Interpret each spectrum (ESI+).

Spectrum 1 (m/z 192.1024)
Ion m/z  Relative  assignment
107.0493  12  C7H7O+
107.0739  12  C7H9N+•
108.0815  20  C7H10N+
128.0491  92  C9H6N+
134.0598  27  C8H8NO+
135.0444  12  C8H7O2+
146.0600  100  C9H8NO+
147.0643  15
150.0914  49  C9H12NO+
192.1017  70  C11H14NO2+ precursor
Composition C11H14NO2+; not identified further. Retention time: 161 s.

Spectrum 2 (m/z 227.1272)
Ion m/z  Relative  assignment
93.0707  25  C7H9+
105.0707  15  C8H9+
119.0862  13  C9H11+
121.1012  100  C9H13+
122.1065  10
131.0835  10
135.1175  19  C10H15+
145.1008  15  C11H13+
149.0960  12  C10H13O+
163.1112  35  C11H15O+
Likely formula C12H18O4 ([M+H]+, ion C12H19O4+). Retention time: 185 s.
Chance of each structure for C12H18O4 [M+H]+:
  12-hydroxyjasmonic acid, O=C(O)CC1CCC(=O)C1CC=CCCO (0.16)
  5-[4-(5-oxooxolan-2-yl)butyl]oxolan-2-one, O=C1CCC(CCCCC2CCC(=O)O2)O1 (0.10)
  3-(2-oxo-1-oxaspiro[4.5]decan-4-yl)propanoic acid, O=C(O)CCC1CC(=O)OC12CCCCC2 (0.03)
  something else (0.71)

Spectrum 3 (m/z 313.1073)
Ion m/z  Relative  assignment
107.0494  100  C7H7O+
123.0445  15
145.0664  24
175.0787  15
207.0736  19
236.0843  28  C16H12O2+•
252.0778  17  C16H12O3+•
253.0867  50  C16H13O3+
267.1015  57  C17H15O3+
295.0947  26
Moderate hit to Puerol B, COc1ccc(C2=CC(=O)OC2Cc2ccc(O)cc2)c(O)c1; C18H16O5 as [M+H]+. The formula is firmer than the structure. (Benzenoids / Phenols). Retention time: 266 s.

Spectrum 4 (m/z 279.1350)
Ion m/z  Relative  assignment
70.0654  11  C4H8N+
91.0547  18  C7H7+
105.0690  6
116.0711  22  C5H10NO2+
119.0511  24
136.0755  100  C8H10NO+
137.0807  7
147.0459  6
167.0019  8
185.0104  10
[M+H]+ of C14H18N2O4. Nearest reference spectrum tyrosyl-proline, NC(Cc1ccc(O)cc1)C(=O)N1CCCC1C(=O)O; the fit is partial, so an isomer is as likely. (Organic acids and derivatives > Carboxylic acids and derivatives). Retention time: 53 s.

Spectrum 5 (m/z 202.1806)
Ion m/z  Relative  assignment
81.0712  5  C6H9+
84.0819  19  C5H10N+
85.0651  12  C5H9O+
102.0918  100  C5H12NO+
108.0808  7
111.0911  6
123.1168  7  C9H15+
137.1081  5
155.1192  10
202.1805  34  C11H24NO2+ precursor
Tentative: 4-Hydroxy-1-(2-hydroxyethyl)-2,2,6,6-tetramethylpiperidine (C11H23NO2, [M+H]+), CC1(C)CC(O)CC(C)(C)N1CCO, or a close isomer. Retention time: 21 s.

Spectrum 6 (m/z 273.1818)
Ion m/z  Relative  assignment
105.0704  20  C8H9+
138.1277  20  C9H16N+
166.1216  30
182.1552  42  C11H20NO+
202.0621  27
210.1496  51  C12H20NO2+
219.1483  64  C13H19N2O+
237.1601  30  C13H21N2O2+
255.1712  41  C13H23N2O3+
273.1819  100  C13H25N2O4+ precursor
Tentative composition C13H25N2O4+. Retention time: 171 s.

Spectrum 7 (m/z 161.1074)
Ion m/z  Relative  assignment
103.0549  6  C8H7+
115.0539  11  C9H7+
116.0499  11  C8H6N+
117.0693  24  C9H9+
128.0636  5
134.0596  5
143.0722  33  C10H9N+•
144.0444  28
144.0808  100  C10H10N+
145.0861  13
Composition C10H13N2+; not identified further. Class: Indoles and derivatives. Retention time: 91 s.

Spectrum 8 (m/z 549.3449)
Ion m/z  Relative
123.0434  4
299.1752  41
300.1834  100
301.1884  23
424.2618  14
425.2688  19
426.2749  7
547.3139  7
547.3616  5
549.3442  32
No annotation. Retention time: 274 s.

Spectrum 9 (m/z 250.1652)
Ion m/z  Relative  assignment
136.0626  27
137.0463  60
152.0719  8  C8H10NO2+
157.0677  16
158.0815  8
170.1178  18  C9H16NO2+
175.0769  19
176.0939  18
214.1451  31  C11H20NO3+
232.1537  100  C11H22NO4+
Likely formula C11H23NO5 ([M+H]+, ion C11H24NO5+). Class: Organooxygen compounds. Retention time: 31 s.
Chance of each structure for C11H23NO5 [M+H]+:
  3,4,5,6-tetrahydroxy-2-(pentylamino)hexanal, CCCCCNC(C=O)C(O)C(O)C(O)CO (0.30)
  CC(C)CCNC(C=O)C(O)C(O)C(O)CO (in silico) (0.07)
  3-[butyl(methyl)amino]-6-(hydroxymethyl)oxane-2,4,5-triol, CCCCN(C)C1C(O)OC(CO)C(O)C1O (0.05)
  something else (0.58)

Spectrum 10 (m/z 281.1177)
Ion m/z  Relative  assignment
107.0497  100  C7H7O+
108.0527  8
133.0655  30  C9H9O+
145.0647  46  C10H9O+
161.0602  77  C10H9O2+
187.0757  22  C12H11O2+
221.0978  9  C16H13O+
239.1074  27  C16H15O2+
263.1065  23  C18H15O2+
281.1182  23
Composition C18H17O3+; not identified further. Retention time: 216 s.

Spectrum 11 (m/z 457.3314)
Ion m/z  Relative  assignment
145.1014  25  C11H13+
159.1172  27  C12H15+
161.1327  39  C12H17+
173.1332  39  C13H17+
175.1500  27
187.1487  100  C14H19+
189.1649  22  C14H21+
201.1639  29  C15H21+
233.1538  50  C15H21O2+
393.3158  28  C28H41O+
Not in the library, but it fragments like Platanic acid (CC(=O)C1CCC2(C(=O)O)CCC3(C)C(CCC4C5(C)CCC(O)C(C)(C)C5CCC43C)C12) offset by -2.0157 = -H2. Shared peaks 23, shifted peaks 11. Ion C29H45O4+, neutral C29H44O4. The scaffold is a hypothesis. Retention time: 381 s.

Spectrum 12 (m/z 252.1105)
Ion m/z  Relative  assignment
110.0362  6
119.0361  3
136.0636  39  C7H8N2O+•
137.0460  100  C5H5N4O+
138.0494  4
149.0703  5
175.0754  5
176.0903  5
214.1427  9
232.1552  29
Likely formula C10H13N5O3 ([M+H]+, ion C10H14N5O3+). Retention time: 29 s.
Chance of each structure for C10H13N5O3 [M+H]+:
  cordycepin, Nc1ncnc2c1ncn2C1OC(CO)CC1O (0.30)
  5'-deoxyadenosine, CC1OC(n2cnc3c(N)ncnc32)C(O)C1O (0.07)
  Deoxyadenosine, Nc1ncnc2c1ncn2C1CC(O)C(CO)O1 (0.05)
  something else (0.58)

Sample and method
Sample origin: Ceratotherium simum simum
Instrument: maXis
Preparation in this study: Fecal extracts from a standard methanol extraction; C18 reversed-phase UHPLC with positive-mode LC-MS/MS on a Bruker maXis Impact.
Study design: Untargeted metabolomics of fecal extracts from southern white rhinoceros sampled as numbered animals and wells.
Extract: methanol
Method: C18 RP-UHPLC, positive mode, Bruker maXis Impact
Material: feces
Title: SD Zoo - TheWilds - Maxis
Tags: Rhino, fecal
